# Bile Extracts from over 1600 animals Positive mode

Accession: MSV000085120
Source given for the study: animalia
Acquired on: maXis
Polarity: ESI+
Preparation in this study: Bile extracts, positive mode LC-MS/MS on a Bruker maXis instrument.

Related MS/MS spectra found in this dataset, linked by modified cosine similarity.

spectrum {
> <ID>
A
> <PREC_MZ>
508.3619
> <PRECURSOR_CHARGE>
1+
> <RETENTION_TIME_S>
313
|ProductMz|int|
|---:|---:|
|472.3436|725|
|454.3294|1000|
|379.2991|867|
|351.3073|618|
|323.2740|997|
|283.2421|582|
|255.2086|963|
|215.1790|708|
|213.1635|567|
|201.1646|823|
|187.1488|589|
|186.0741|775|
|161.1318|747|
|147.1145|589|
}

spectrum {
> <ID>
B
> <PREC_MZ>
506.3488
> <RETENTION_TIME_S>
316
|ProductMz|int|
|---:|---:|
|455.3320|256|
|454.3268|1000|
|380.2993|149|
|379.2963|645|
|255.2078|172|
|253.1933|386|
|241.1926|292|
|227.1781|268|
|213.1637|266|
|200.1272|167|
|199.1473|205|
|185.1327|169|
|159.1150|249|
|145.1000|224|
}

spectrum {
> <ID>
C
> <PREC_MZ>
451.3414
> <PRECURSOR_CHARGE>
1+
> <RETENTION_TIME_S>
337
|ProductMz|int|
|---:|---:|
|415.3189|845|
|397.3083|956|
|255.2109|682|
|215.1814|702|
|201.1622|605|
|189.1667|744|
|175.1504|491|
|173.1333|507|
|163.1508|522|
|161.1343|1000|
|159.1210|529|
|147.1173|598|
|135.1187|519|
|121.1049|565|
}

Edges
A = C +C2H3NO (57.0205)
A = B +H2 (2.0131)

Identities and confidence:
C: Level 2: C27H46O5 | [M+H]+ | C(=O)(O)C(C)C(O)CCC(C)C1CCC2C3C(O)CC4CC(O)CCC4(C)C3CCC12C
A: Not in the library, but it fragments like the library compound (CC(CCC(O)C(C)C(=O)O)C1CCC2C3C(O)CC4CC(O)CCC4(C)C3CCC12C) offset by +57.0215 = +C2H3NO. Ion C29H50NO6+, neutral C29H49NO6. The link is tentative.
B: Propagated from A (-H2): C29H47NO6 as [M+H]+.
